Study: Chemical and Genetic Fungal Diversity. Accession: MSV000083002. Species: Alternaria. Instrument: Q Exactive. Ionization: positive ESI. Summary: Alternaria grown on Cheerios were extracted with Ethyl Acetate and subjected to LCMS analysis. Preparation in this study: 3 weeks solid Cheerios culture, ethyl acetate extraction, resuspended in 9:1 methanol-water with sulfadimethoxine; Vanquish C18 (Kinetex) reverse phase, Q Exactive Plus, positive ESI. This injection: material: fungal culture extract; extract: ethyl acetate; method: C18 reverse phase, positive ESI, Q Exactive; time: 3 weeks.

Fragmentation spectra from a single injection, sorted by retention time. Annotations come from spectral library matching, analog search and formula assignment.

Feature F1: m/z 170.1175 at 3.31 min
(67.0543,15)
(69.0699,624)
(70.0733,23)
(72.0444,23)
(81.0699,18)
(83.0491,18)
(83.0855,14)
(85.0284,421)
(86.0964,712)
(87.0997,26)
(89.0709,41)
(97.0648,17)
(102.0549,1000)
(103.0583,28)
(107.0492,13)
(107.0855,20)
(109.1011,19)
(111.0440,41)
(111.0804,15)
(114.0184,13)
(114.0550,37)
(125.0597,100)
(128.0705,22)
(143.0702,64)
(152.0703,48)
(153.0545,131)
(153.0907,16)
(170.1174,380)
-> Ion formula C9H16NO2+; adduct and structure open. (p = 0.99).
Peaks:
170.1174: C9H16NO2+ precursor
125.0597: C7H9O2+
111.0440: C6H7O2+
102.0549: C4H8NO2+
86.0964: C5H12N+
85.0284: C4H5O2+
69.0699: C5H9+

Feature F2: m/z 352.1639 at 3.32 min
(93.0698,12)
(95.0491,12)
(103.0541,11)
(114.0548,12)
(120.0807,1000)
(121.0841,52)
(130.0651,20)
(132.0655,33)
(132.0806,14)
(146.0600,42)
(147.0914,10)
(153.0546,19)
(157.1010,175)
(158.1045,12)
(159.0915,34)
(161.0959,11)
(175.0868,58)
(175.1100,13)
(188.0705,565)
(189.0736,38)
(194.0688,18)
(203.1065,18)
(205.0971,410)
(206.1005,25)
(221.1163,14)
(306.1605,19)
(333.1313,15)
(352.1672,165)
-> Level 2: H-phe-trp-oh | C20H21N3O3 | [M+H]+ | NC(Cc1ccccc1)C(=O)NC(Cc1c[nH]c2ccccc12)C(=O)O. (Organic acids and derivatives > Carboxylic acids and derivatives).
Peaks:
352.1672: C20H22N3O3+ precursor
306.1605: C19H20N3O+
205.0971: C11H13N2O2+
188.0705: C11H10NO2+
175.0868: C10H11N2O+
159.0915: C10H11N2+ tryptophan immonium
146.0600: C9H8NO+
130.0651: C9H8N+ indolylmethyl (quinolinium)
120.0807: C8H10N+ phenylalanine immonium
103.0541: C8H7+

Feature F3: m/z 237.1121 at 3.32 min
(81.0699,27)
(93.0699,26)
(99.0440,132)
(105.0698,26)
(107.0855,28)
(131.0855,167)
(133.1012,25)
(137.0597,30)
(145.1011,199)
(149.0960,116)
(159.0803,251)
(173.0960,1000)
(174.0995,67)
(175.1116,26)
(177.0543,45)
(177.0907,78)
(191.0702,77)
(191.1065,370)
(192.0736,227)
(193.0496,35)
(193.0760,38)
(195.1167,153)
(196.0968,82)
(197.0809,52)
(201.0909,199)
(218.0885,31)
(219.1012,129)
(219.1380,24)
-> Ion formula C13H17O4+; adduct and structure open. (p = 1.00).
Peaks:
219.1012: C13H15O3+
201.0909: C13H13O2+
197.0809: C10H13O4+
191.1065: C12H15O2+
191.0702: C11H11O3+
177.0907: C11H13O2+
177.0543: C10H9O3+
173.0960: C12H13O+
159.0803: C11H11O+
149.0960: C10H13O+
145.1011: C11H13+
131.0855: C10H11+
99.0440: C5H7O2+

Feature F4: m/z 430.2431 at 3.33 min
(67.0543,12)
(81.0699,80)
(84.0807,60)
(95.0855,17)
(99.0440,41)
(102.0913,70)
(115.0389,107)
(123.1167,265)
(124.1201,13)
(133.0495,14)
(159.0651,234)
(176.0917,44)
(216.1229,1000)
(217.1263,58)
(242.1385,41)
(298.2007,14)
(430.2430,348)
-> Ion formula C21H36NO8+; adduct and structure open. Likely class: Carboxylic acids and derivatives. (p = 0.99).
Peaks:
430.2430: C21H36NO8+ precursor
242.1385: C12H20NO4+
216.1229: C10H18NO4+
176.0917: C7H14NO4+
159.0651: C7H11O4+
123.1167: C9H15+
115.0389: C5H7O3+
102.0913: C5H12NO+
99.0440: C5H7O2+
84.0807: C5H10N+
81.0699: C6H9+

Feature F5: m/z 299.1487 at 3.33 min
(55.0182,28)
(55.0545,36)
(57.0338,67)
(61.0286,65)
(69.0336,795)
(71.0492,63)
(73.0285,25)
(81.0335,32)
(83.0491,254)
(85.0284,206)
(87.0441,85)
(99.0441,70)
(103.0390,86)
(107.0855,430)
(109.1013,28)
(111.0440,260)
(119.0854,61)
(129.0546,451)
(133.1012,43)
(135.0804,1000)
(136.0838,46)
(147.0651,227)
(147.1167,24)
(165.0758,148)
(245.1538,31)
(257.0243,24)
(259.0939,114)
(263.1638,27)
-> Ion C15H23O6+, likely [M+H]+ of C15H22O6; structure open. (p = 0.98).
Candidates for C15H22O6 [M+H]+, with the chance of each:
14% Cc1ccc(C2OCC(O)C(C(O)C(O)CO)O2)cc1C
11% Cc1ccc(C2OC(CO)C(O)C(C(O)CO)O2)cc1C
5% Cc1ccc(C2OCC(O)C(C(O)C(O)CO)O2)c(C)c1
70% other
Peaks:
165.0758: C6H13O5+
147.0651: C6H11O4+
135.0804: C9H11O+
129.0546: C6H9O3+
119.0854: C9H11+
111.0440: C6H7O2+
107.0855: C8H11+
103.0390: C4H7O3+
99.0441: C5H7O2+
87.0441: C4H7O2+
85.0284: C4H5O2+
83.0491: C5H7O+
71.0492: C4H7O+
69.0336: C4H5O+
61.0286: C2H5O2+
57.0338: C3H5O+

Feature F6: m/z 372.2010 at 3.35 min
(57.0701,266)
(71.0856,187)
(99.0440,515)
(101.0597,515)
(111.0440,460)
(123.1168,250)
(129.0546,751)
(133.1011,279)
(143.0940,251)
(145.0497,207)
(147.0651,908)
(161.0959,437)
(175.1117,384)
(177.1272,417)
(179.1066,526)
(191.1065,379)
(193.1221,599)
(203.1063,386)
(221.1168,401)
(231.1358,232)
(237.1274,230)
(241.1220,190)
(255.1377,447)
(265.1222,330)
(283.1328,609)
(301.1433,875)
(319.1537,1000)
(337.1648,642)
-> Ion formula C18H30NO7+; adduct and structure open. (p = 0.93).
Peaks:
337.1648: C18H25O6+
319.1537: C18H23O5+
301.1433: C18H21O4+
283.1328: C18H19O3+
255.1377: C17H19O2+
241.1220: C16H17O2+
237.1274: C17H17O+
221.1168: C13H17O3+
203.1063: C13H15O2+
193.1221: C12H17O2+
191.1065: C12H15O2+
179.1066: C11H15O2+
177.1272: C12H17O+
175.1117: C12H15O+
161.0959: C11H13O+
147.0651: C6H11O4+
145.0497: C6H9O4+
129.0546: C6H9O3+
123.1168: C9H15+
111.0440: C6H7O2+
101.0597: C5H9O2+
99.0440: C5H7O2+
71.0856: C5H11+
57.0701: C4H9+

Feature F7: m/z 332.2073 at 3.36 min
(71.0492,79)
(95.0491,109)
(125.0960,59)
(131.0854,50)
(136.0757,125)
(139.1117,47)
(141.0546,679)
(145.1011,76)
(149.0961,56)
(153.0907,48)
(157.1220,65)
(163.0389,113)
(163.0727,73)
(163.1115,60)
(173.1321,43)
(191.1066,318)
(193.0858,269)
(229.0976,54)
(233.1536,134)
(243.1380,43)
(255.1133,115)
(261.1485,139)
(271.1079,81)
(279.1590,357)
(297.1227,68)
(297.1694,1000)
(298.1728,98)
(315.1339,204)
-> Ion C16H30NO6+, likely [M+NH4]+ of C16H26O6; structure open. (p = 0.98).
Peaks:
297.1694: C16H25O5+
279.1590: C16H23O4+
261.1485: C16H21O3+
243.1380: C16H19O2+
233.1536: C15H21O2+
173.1321: C13H17+
163.1115: C11H15O+
163.0389: C9H7O3+
157.1220: C9H17O2+
153.0907: C9H13O2+
149.0961: C10H13O+
145.1011: C11H13+
141.0546: C7H9O3+
139.1117: C9H15O+
131.0854: C10H11+
125.0960: C8H13O+
95.0491: C6H7O+
71.0492: C4H7O+

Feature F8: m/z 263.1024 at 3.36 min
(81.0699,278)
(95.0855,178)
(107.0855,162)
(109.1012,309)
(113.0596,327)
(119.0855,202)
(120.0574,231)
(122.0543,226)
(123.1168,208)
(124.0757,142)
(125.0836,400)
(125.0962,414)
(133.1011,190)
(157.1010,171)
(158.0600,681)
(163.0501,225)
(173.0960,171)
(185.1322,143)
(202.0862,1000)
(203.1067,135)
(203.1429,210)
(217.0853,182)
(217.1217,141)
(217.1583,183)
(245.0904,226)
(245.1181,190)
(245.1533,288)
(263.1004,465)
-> Ion formula probably C13H15N2O4+. (p = 0.60).
Peaks:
263.1004: C13H15N2O4+ precursor
202.0862: C12H12NO2+
173.0960: C12H13O+
163.0501: C8H7N2O2+
158.0600: C10H8NO+
157.1010: C12H13+
124.0757: C7H10NO+
120.0574: C8H8O+•
119.0855: C9H11+
113.0596: C6H9O2+
107.0855: C8H11+
95.0855: C7H11+
81.0699: C6H9+
